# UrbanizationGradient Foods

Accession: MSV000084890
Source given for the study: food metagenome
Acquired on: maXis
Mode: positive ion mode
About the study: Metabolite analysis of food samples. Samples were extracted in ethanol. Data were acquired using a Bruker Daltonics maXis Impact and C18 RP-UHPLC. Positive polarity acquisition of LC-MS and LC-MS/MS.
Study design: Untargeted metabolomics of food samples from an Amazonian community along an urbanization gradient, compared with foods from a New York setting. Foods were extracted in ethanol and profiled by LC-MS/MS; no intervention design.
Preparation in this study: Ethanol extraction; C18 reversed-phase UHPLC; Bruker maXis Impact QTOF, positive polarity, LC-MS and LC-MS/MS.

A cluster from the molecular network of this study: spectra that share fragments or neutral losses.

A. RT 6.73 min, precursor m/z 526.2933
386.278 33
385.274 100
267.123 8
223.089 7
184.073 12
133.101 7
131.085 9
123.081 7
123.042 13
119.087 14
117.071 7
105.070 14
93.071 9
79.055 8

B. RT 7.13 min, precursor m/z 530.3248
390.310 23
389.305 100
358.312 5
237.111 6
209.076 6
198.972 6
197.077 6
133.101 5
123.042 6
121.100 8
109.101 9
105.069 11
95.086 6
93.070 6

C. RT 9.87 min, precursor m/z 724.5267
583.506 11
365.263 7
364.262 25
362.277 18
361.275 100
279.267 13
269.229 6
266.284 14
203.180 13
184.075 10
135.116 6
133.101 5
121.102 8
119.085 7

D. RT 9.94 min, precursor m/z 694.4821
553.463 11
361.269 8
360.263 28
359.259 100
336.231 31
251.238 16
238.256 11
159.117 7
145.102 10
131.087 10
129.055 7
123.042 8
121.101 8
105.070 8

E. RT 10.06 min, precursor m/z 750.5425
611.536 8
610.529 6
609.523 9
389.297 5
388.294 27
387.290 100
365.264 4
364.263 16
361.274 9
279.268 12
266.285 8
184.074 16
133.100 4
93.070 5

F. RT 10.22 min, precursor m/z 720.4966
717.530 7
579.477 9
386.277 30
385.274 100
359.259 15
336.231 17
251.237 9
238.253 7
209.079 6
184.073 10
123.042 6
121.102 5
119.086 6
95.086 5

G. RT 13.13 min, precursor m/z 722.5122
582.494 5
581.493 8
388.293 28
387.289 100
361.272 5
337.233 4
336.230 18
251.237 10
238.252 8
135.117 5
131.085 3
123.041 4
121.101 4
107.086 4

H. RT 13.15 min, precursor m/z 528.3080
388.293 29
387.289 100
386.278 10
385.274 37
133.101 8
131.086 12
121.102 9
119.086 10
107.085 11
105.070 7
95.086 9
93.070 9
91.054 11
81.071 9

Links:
H to G: +194.204, +C14H26
A to H: +2.015, +H2
H to B: +2.017, +H2
F to G: +2.016, +H2
G to E: +28.030, +C2H4
D to G: +28.030, +C2H4
C to E: +26.016, +C2H2

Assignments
H: [M+H]+ of LPE 22:5, C27H46NO7P (rule-based lipid annotation).
G: Likely formula C41H72NO7P ([M+H]+, ion C41H73NO7P+).
A: Ion formula C27H45NO7P+; adduct and structure open.
B: [M+H]+ of LPE 22:4, C27H48NO7P (rule-based lipid annotation). Double-bond position and branching are not determined.
F: Ion formula C41H71NO7P+; adduct and structure open. Estimated probability 0.97.
E: Ion formula C43H77NO7P+; adduct and structure open.
D: Lipid PE O-34:6 (C39H68NO7P, [M+H]+); chains and positions are not fixed. Estimated probability 0.94.
C: Ion formula C41H75NO7P+; adduct and structure open. Estimated probability 1.00.
